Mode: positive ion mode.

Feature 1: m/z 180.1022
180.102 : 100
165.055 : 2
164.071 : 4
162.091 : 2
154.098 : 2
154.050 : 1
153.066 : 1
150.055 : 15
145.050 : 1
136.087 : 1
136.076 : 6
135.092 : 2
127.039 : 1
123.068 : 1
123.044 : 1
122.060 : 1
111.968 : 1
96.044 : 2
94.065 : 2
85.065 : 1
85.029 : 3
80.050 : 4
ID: Ion formula C10H14NO2+; adduct and structure open. Observed at 0.4 min.
Peak assignments: 180.102 C10H14NO2+ (precursor) | 164.071 C9H10NO2+ loss of CH4 | 162.091 C10H12NO+ loss of H2O | 150.055 C8H8NO2+ loss of C2H6 | 136.076 C8H10NO+ loss of C2H4O | 123.044 C7H7O2+ loss of C3H7N | 122.060 C7H8NO+ loss of C3H6O | 96.044 C5H6NO+ loss of C5H8O | 94.065 C6H8N+ loss of C4H6O2 | 85.065 C5H9O+ loss of C5H5NO | 85.029 C4H5O2+ loss of C6H9N | 80.050 C5H6N+

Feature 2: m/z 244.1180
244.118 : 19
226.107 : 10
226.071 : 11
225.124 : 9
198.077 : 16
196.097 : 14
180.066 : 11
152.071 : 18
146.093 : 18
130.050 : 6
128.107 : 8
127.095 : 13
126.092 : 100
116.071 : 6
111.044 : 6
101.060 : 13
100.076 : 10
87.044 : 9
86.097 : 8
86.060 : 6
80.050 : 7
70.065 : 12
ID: Likely formula C11H17NO5 ([M+H]+, ion C11H18NO5+). Observed at 0.5 min.
Peak assignments: 244.118 C11H18NO5+ (precursor) | 226.107 C11H16NO4+ loss of H2O | 198.077 C9H12NO4+ loss of C2H6O | 196.097 C10H14NO3+ loss of CH4O2 | 180.066 C9H10NO3+ loss of C2H8O2 | 152.071 C8H10NO2+ loss of C3H8O3 | 130.050 C5H8NO3+ | 128.107 C7H14NO+ | 126.092 C7H12NO+ | 116.071 C5H10NO2+ | 111.044 C6H7O2+ | 101.060 C5H9O2+ | 100.076 C5H10NO+ | 87.044 C4H7O2+ | 86.097 C5H12N+ | 86.060 C4H8NO+ | 80.050 C5H6N+ | 70.065 C4H8N+

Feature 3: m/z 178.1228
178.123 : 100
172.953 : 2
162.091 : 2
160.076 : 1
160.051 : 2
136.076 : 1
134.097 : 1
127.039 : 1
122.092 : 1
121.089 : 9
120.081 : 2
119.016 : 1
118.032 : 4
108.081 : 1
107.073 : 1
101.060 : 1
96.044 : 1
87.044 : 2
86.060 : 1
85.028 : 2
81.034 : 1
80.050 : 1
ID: Ion formula C11H16NO+; adduct and structure open. Observed at 0.5 min.
Peak assignments: 178.123 C11H16NO+ (precursor) | 162.091 C10H12NO+ loss of CH4 | 136.076 C8H10NO+ loss of C3H6 | 134.097 C9H12N+ loss of C2H4O | 121.089 C8H11N+• | 120.081 C8H10N+ loss of C3H6O | 108.081 C7H10N+ loss of C4H6O | 107.073 C7H9N+• | 96.044 C5H6NO+ loss of C6H10 | 86.060 C4H8NO+ loss of C7H8 | 81.034 C5H5O+ loss of C6H11N | 80.050 C5H6N+ loss of C6H10O

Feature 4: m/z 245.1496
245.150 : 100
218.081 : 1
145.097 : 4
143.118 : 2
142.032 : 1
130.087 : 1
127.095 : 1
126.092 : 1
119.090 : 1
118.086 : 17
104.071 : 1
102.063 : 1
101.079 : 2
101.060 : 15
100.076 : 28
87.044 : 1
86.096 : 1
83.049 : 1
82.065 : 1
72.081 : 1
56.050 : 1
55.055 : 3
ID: Ion formula C11H21N2O4+; adduct and structure open. Observed at 0.5 min.
Peak assignments: 245.150 C11H21N2O4+ (precursor) | 145.097 C6H13N2O2+ | 143.118 C7H15N2O+ | 118.086 C5H12NO2+ | 101.060 C5H9O2+ | 100.076 C5H10NO+ | 86.096 C5H12N+ | 83.049 C5H7O+ | 55.055 C4H7+

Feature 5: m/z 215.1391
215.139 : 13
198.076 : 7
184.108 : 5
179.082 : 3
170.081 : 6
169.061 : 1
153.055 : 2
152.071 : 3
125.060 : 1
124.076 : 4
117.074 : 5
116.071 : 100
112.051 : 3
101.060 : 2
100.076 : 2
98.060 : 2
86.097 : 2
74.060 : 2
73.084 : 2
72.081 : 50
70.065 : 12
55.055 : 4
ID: Neutral formula C10H18N2O3 ([M+H]+); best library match Valylproline, SMILES CC(C)C(N)C(=O)N1CCCC1C(=O)O. (Carboxylic acids and derivatives). Observed at 0.5 min.
Peak assignments: 215.139 C10H19N2O3+ (precursor) | 170.081 C8H12NO3+ loss of C2H7N | 116.071 C5H10NO2+ from *N1CCCC1C(=O)O | 86.097 C5H12N+ | 72.081 C4H10N+ valine immonium | 70.065 C4H8N+ pyrrolinium (proline/pyrrolidine immonium) | 55.055 C4H7+

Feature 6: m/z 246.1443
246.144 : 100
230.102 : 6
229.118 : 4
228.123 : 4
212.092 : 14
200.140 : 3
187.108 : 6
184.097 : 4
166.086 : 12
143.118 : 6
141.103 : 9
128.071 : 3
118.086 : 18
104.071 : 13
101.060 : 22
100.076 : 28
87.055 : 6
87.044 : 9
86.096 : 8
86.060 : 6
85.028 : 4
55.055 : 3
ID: Likely formula C10H19N3O4 ([M+H]+, ion C10H20N3O4+). Class: Carboxylic acids and derivatives. Observed at 0.5 min.
Ranked candidates for C10H19N3O4 [M+H]+: Asparaginyl-Isoleucine, CCC(C)C(NC(=O)C(N)CC(N)=O)C(=O)O 6% | Asn-Leu, CC(C)CC(NC(=O)C(N)CC(N)=O)C(=O)O 5% | other 89%
Peak assignments: 246.144 C10H20N3O4+ (precursor) | 229.118 C10H17N2O4+ loss of NH3 | 200.140 C9H18N3O2+ loss of CH2O2 | 187.108 C8H15N2O3+ loss of C2H5NO | 184.097 C9H14NO3+ loss of CH6N2O | 166.086 C9H12NO2+ loss of CH8N2O2 | 143.118 C7H15N2O+ | 141.103 C7H13N2O+ | 128.071 C6H10NO2+ | 118.086 C5H12NO2+ | 104.071 C4H10NO2+ | 101.060 C5H9O2+ | 100.076 C5H10NO+ | 87.055 C3H7N2O+ | 87.044 C4H7O2+ | 86.096 C5H12N+ | 86.060 C4H8NO+ | 85.028 C4H5O2+ | 55.055 C4H7+

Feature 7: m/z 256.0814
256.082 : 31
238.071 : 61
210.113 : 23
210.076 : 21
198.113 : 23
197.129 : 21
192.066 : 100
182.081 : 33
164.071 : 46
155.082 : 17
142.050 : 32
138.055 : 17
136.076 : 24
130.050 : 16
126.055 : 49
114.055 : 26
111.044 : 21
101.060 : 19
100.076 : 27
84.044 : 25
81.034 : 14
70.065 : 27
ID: Likely formula C11H13NO6 ([M+H]+, ion C11H14NO6+). Class: Carboxylic acids and derivatives. Observed at 0.5 min.
Ranked candidates for C11H13NO6 [M+H]+: 2-(3,4-dimethyl-2,5-dioxopyrrol-1-yl)pentanedioic acid, CC1=C(C)C(=O)N(C(CCC(=O)O)C(=O)O)C1=O 11% | other 89%
Peak assignments: 256.082 C11H14NO6+ (precursor) | 238.071 C11H12NO5+ loss of H2O | 210.076 C10H12NO4+ loss of CH2O2 | 192.066 C10H10NO3+ loss of CH2O2 + H2O | 182.081 C9H12NO3+ loss of C2H2O3 | 164.071 C9H10NO2+ loss of C2H4O4 | 142.050 C6H8NO3+ | 138.055 C7H8NO2+ | 136.076 C8H10NO+ | 130.050 C5H8NO3+ | 126.055 C6H8NO2+ | 114.055 C5H8NO2+ | 111.044 C6H7O2+ | 101.060 C5H9O2+ | 100.076 C5H10NO+ | 84.044 C4H6NO+ | 81.034 C5H5O+ | 70.065 C4H8N+

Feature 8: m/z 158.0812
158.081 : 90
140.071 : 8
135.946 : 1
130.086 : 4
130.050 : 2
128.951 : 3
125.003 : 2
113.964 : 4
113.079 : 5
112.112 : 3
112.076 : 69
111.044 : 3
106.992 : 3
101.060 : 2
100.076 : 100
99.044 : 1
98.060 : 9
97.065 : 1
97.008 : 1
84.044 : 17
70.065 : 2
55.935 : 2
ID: Likely formula C7H11NO3 ([M+H]+, ion C7H12NO3+). Observed at 0.6 min.
Ranked candidates for C7H11NO3 [M+H]+: 1-ethyl-5-oxopyrrolidine-2-carboxylic acid, CCN1C(=O)CCC1C(=O)O 16% | N-acetylproline, CC(=O)N1CCCC1C(=O)O 3% | other 81%
Peak assignments: 158.081 C7H12NO3+ (precursor) | 140.071 C7H10NO2+ loss of H2O | 112.076 C6H10NO+ loss of CH2O2 | 100.076 C5H10NO+ loss of C2H2O2 | 98.060 C5H8NO+ loss of C2H4O2 | 84.044 C4H6NO+ loss of C3H6O2

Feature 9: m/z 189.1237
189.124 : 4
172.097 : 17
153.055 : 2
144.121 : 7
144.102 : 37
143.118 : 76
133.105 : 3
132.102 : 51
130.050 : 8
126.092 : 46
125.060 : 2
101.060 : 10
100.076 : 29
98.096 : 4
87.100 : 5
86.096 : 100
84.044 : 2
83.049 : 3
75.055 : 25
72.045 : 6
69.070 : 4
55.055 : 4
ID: Ion formula C8H17N2O3+; adduct and structure open. Class: Carboxylic acids and derivatives. Observed at 0.6 min.
Peak assignments: 189.124 C8H17N2O3+ (precursor) | 172.097 C8H14NO3+ loss of NH3 | 144.102 C7H14NO2+ loss of CH3NO | 143.118 C7H15N2O+ loss of CH2O2 | 132.102 C6H14NO2+ loss of C2H3NO | 130.050 C5H8NO3+ loss of C3H9N | 126.092 C7H12NO+ loss of CH5NO2 | 101.060 C5H9O2+ loss of C3H8N2O | 100.076 C5H10NO+ loss of C3H7NO2 | 98.096 C6H12N+ loss of C2H5NO3 | 86.096 C5H12N+ | 75.055 C2H7N2O+ | 72.045 C3H6NO+ | 69.070 C5H9+

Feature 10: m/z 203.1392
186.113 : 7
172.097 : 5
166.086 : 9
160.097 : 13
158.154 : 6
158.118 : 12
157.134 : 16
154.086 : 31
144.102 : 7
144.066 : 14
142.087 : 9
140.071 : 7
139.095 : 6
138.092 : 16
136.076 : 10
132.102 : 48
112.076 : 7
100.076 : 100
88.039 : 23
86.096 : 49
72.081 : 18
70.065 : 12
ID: Likely formula C9H18N2O3 ([M+H]+, ion C9H19N2O3+). Class: Carboxylic acids and derivatives. Observed at 0.6 min.
Ranked candidates for C9H18N2O3 [M+H]+: Ala-Leu, CC(C)CC(NC(=O)C(C)N)C(=O)O 11% | Ala-Ile, CCC(C)C(NC(=O)C(C)N)C(=O)O 8% | other 81%
Peak assignments: 186.113 C9H16NO3+ loss of NH3 | 172.097 C8H14NO3+ loss of CH5N | 160.097 C7H14NO3+ loss of C2H5N | 158.118 C8H16NO2+ loss of CH3NO | 157.134 C8H17N2O+ loss of CH2O2 | 154.086 C8H12NO2+ loss of CH7NO | 144.102 C7H14NO2+ loss of C2H5NO | 144.066 C6H10NO3+ loss of C3H9N | 142.087 C7H12NO2+ loss of C2H7NO | 140.071 C7H10NO2+ loss of C2H9NO | 138.092 C8H12NO+ loss of CH7NO2 | 136.076 C8H10NO+ loss of CH9NO2 | 132.102 C6H14NO2+ loss of C3H5NO | 112.076 C6H10NO+ loss of C3H9NO2 | 100.076 C5H10NO+ | 88.039 C3H6NO2+ | 86.096 C5H12N+ | 72.081 C4H10N+ | 70.065 C4H8N+

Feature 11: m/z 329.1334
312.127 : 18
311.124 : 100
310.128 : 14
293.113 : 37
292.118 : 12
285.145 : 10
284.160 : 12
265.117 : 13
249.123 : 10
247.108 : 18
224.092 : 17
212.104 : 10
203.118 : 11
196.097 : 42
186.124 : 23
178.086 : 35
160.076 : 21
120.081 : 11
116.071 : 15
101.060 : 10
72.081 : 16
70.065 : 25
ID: Likely formula C14H20N2O7 ([M+H]+, ion C14H21N2O7+). Observed at 0.6 min.
Peak assignments: 311.124 C14H19N2O6+ loss of H2O | 293.113 C14H17N2O5+ loss of 2 H2O | 285.145 C13H21N2O5+ loss of CO2 | 249.123 C13H17N2O3+ loss of CH4O4 | 247.108 C13H15N2O3+ loss of CH6O4 | 224.092 C11H14NO4+ | 203.118 C12H15N2O+ | 196.097 C10H14NO3+ | 178.086 C10H12NO2+ | 160.076 C10H10NO+ | 120.081 C8H10N+ | 116.071 C5H10NO2+ | 101.060 C5H9O2+ | 72.081 C4H10N+ | 70.065 C4H8N+

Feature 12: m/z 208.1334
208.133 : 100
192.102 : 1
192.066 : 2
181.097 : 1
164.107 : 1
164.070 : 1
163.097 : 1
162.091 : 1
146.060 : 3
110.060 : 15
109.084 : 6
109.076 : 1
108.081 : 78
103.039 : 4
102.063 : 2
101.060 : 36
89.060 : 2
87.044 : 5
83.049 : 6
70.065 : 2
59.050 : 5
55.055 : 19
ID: Ion formula C12H18NO2+; adduct and structure open. Observed at 0.6 min.
Peak assignments: 208.133 C12H18NO2+ (precursor) | 110.060 C6H8NO+ loss of C6H10O | 108.081 C7H10N+ | 101.060 C5H9O2+ | 87.044 C4H7O2+ | 83.049 C5H7O+ | 59.050 C3H7O+ | 55.055 C4H7+
